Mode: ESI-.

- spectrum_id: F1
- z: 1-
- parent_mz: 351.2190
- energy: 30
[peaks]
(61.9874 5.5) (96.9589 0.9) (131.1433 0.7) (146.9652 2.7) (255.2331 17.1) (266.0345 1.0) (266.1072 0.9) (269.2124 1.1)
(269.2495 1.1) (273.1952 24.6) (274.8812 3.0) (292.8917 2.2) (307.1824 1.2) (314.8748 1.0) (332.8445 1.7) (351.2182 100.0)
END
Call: Unknown. tR 96 s.

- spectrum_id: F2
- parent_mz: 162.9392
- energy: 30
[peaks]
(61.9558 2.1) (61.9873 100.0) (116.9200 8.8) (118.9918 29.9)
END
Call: Unassigned. tR 96 s.

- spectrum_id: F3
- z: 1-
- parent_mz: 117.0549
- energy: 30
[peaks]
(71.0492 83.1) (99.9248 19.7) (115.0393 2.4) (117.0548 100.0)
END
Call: Composition C5H9O3-; not identified further. Likely class: Fatty Acyls. Estimated probability 1.00. tR 111 s.
Peaks:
- 71.0492 = C4H7O- (CH2O2 lost)
- 117.0548 = C5H9O3- precursor

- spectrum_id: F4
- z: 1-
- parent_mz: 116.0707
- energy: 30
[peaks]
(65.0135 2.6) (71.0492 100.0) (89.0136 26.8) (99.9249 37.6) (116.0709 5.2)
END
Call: Composition C5H10NO2-; not identified further. Estimated probability 0.90. tR 113 s.
Peaks:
- 71.0492 = C4H7O- (CH3NO lost)
- 116.0709 = C5H10NO2- precursor

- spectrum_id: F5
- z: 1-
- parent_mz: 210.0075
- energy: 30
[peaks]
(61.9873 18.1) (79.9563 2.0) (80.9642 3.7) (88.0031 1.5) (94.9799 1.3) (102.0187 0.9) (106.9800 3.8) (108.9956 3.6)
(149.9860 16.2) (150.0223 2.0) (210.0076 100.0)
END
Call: Composition C5H8NO6S-; not identified further. Likely class: Carboxylic acids and derivatives. Estimated probability 1.00. tR 98 s.
Peaks:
- 80.9642 = HO3S- (C5H7NO3 lost)
- 88.0031 = C2H2NO3- (C3H6O3S lost)
- 94.9799 = CH3O3S- (C4H5NO3 lost)
- 102.0187 = C3H4NO3- (C2H4O3S lost)
- 106.9800 = C2H3O3S- (C3H5NO3 lost)
- 108.9956 = C2H5O3S- (C3H3NO3 lost)
- 149.9860 = C3H4NO4S- (C2H4O2 lost)
- 210.0076 = C5H8NO6S- precursor

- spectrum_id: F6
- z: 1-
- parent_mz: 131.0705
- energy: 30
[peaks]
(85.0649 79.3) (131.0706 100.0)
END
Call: Composition C6H11O3-; not identified further. Estimated probability 1.00. tR 108 s.
Peaks:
- 85.0649 = C5H9O- (CH2O2 lost)
- 131.0706 = C6H11O3- precursor

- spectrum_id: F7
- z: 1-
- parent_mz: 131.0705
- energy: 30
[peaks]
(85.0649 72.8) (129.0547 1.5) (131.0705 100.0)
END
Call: Composition C6H11O3-; not identified further. Likely class: Fatty Acyls. Estimated probability 1.00. tR 111 s.
Peaks:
- 85.0649 = C5H9O- (CH2O2 lost)
- 131.0705 = C6H11O3- precursor

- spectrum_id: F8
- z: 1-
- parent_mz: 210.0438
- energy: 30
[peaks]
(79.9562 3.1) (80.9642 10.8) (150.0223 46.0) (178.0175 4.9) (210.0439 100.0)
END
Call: Composition C6H12NO5S-; not identified further. Likely class: Carboxylic acids and derivatives. Estimated probability 1.00. tR 115 s.
Peaks:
- 80.9642 = HO3S- (C6H11NO2 lost)
- 150.0223 = C4H8NO3S- (C2H4O2 lost)
- 178.0175 = C5H8NO4S- (CH4O lost)
- 210.0439 = C6H12NO5S- precursor

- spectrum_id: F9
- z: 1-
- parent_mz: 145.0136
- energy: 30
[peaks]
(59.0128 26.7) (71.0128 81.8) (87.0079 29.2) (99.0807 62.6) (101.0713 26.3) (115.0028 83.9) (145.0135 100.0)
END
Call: Composition C5H5O5-; not identified further. Estimated probability 0.91. tR 102 s.
Peaks:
- 59.0128 = C2H3O2- (C3H2O3 lost)
- 71.0128 = C3H3O2- (C2H2O3 lost)
- 87.0079 = C3H3O3- (C2H2O2 lost)
- 115.0028 = C4H3O4- (CH2O lost)
- 145.0135 = C5H5O5- precursor

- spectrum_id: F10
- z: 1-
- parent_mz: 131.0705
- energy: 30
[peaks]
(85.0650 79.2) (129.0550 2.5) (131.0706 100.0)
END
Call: Composition C6H11O3-; not identified further. Estimated probability 0.92. tR 104 s.
Peaks:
- 85.0650 = C5H9O- (CH2O2 lost)
- 131.0706 = C6H11O3- precursor

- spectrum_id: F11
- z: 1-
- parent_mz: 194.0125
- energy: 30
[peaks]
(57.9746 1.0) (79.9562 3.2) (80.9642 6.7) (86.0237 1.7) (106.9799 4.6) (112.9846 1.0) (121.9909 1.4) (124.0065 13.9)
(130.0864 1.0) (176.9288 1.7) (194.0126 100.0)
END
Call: C5H8NO5S-; most likely C5H9NO5S as [M-H]-. No structure assigned. Likely class: Organic sulfonic acids and derivatives. Estimated probability 0.93. tR 93 s.
Peaks:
- 57.9746 = CNS- (C4H8O5 lost)
- 80.9642 = HO3S- (C5H7NO2 lost)
- 86.0237 = C3H4NO2- (C2H4O3S lost)
- 106.9799 = C2H3O3S- (C3H5NO2 lost)
- 121.9909 = C2H4NO3S- (C3H4O2 lost)
- 124.0065 = C2H6NO3S- (C3H2O2 lost)
- 194.0126 = C5H8NO5S- precursor
Candidates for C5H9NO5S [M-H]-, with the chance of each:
- 0.22 2-(2-oxopropanoylamino)ethanesulfonic acid, CC(=O)C(=O)NCCS(=O)(=O)O (in silico)
- 0.78 other

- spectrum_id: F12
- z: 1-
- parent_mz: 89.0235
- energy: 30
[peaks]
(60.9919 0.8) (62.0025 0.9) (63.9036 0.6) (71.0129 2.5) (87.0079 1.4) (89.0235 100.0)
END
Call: C3H5O3-; most likely C3H6O3 as [M-H]-. No structure assigned. Estimated probability 0.90. tR 100 s.
Peaks:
- 60.9919 = CHO3- (C2H4 lost)
- 71.0129 = C3H3O2- (H2O lost)
- 89.0235 = C3H5O3- precursor

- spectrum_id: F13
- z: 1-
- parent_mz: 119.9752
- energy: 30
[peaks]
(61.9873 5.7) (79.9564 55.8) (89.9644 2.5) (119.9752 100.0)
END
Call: Composition C2H2NO3S-; not identified further. Estimated probability 0.99. tR 105 s.
Peaks:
- 89.9644 = CNO2S- (CH2O lost)
- 119.9752 = C2H2NO3S- precursor

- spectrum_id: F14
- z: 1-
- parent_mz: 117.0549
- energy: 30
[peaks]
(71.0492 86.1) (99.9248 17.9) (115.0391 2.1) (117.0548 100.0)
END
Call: Composition C5H9O3-; not identified further. Likely class: Fatty Acyls. Estimated probability 1.00. tR 107 s.
Peaks:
- 71.0492 = C4H7O- (CH2O2 lost)
- 117.0548 = C5H9O3- precursor

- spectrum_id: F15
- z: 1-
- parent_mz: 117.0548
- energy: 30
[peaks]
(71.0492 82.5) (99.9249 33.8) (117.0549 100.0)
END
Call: Composition C5H9O3-; not identified further. Likely class: Fatty Acyls. Estimated probability 1.00. tR 100 s.
Peaks:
- 71.0492 = C4H7O- (CH2O2 lost)
- 117.0549 = C5H9O3- precursor

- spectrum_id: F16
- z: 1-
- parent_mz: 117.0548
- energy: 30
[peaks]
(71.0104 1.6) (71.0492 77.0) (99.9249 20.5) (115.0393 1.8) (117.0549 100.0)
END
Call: Composition C5H9O3-; not identified further. Likely class: Fatty Acyls. Estimated probability 1.00. tR 103 s.
Peaks:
- 71.0492 = C4H7O- (CH2O2 lost)
- 117.0549 = C5H9O3- precursor

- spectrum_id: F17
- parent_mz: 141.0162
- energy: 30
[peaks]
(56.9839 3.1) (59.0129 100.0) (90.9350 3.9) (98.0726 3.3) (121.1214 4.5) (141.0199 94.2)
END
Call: Unassigned. tR 95 s.

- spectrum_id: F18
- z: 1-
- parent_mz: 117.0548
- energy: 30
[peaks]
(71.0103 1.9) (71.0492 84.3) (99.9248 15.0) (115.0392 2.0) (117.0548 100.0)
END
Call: Composition C5H9O3-; not identified further. Likely class: Fatty Acyls. Estimated probability 1.00. tR 114 s.
Peaks:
- 71.0492 = C4H7O- (CH2O2 lost)
- 117.0548 = C5H9O3- precursor

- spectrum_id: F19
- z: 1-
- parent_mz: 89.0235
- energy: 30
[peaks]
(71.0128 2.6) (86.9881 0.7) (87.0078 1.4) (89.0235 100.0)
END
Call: C3H5O3-; most likely C3H6O3 as [M-H]-. No structure assigned. Estimated probability 0.93. tR 112 s.
Peaks:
- 71.0128 = C3H3O2- (H2O lost)
- 89.0235 = C3H5O3- precursor
Candidates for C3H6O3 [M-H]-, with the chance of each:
- 0.24 Lactic acid, CC(O)C(=O)O
- 0.13 Dihydroxyacetone, O=C(CO)CO
- 0.63 other

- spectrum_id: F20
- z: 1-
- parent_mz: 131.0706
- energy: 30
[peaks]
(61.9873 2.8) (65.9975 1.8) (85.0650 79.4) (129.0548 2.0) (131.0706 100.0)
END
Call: Composition C6H11O3-; not identified further. Estimated probability 0.92. tR 100 s.
Peaks:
- 85.0650 = C5H9O- (CH2O2 lost)
- 131.0706 = C6H11O3- precursor

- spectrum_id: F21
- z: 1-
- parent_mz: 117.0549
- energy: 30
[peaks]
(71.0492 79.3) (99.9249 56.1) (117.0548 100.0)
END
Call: Composition C5H9O3-; not identified further. Likely class: Fatty Acyls. Estimated probability 1.00. tR 96 s.
Peaks:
- 71.0492 = C4H7O- (CH2O2 lost)
- 117.0548 = C5H9O3- precursor

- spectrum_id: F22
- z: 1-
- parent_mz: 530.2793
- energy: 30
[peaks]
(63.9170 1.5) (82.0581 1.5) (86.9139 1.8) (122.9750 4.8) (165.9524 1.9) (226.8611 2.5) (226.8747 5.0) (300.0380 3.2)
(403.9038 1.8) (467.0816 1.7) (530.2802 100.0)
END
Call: Not annotated. tR 111 s.

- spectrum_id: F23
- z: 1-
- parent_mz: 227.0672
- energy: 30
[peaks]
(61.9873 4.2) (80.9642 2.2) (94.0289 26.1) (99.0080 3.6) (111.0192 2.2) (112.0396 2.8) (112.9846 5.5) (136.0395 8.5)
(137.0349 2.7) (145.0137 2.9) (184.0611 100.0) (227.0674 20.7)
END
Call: Putatively deoxyuridine (C9H12N2O5, [M-H]-): O=c1nc(O)ccn1C1CC(O)C(CO)O1. Belongs to Nucleosides, nucleotides, and analogues / Pyrimidine nucleosides. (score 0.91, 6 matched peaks). tR 97 s.
Peaks:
- 94.0289 = C5H4NO- (C4H7NO4 lost)
- 111.0192 = C4H3N2O2- (C5H8O3 lost)
- 112.0396 = C5H6NO2- (C4H5NO3 lost)
- 136.0395 = C7H6NO2- (C2H5NO3 lost)
- 137.0349 = C6H5N2O2- (C3H6O3 lost)
- 184.0611 = C8H10NO4- (HNCO lost)
- 227.0674 = C9H11N2O5- precursor

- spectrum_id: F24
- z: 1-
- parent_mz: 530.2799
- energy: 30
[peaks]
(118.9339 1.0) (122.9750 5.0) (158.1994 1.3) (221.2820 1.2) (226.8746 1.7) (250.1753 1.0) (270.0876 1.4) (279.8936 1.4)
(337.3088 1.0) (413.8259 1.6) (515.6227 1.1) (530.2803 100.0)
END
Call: Not annotated. tR 114 s.

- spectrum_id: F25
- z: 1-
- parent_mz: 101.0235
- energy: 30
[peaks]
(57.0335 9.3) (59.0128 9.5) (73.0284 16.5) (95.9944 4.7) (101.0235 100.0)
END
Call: Composition C4H5O3-; not identified further. Estimated probability 0.97. tR 105 s.
Peaks:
- 57.0335 = C3H5O- (CO2 lost)
- 59.0128 = C2H3O2- (C2H2O lost)
- 73.0284 = C3H5O2- (CO lost)
- 101.0235 = C4H5O3- precursor

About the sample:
Organism or sample type: Mus musculus
MS platform: Thermo Q Exactive HF-X Orbitrap
Preparation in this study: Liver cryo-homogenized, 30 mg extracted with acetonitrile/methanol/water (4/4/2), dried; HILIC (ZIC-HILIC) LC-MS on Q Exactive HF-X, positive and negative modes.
Method: HILIC negative mode
Genotype: hepatic Pptc7 knockout
Treatment: fasting 18 h
Material: Liver
Extract: acetonitrile/methanol/water 4/4/2
Project: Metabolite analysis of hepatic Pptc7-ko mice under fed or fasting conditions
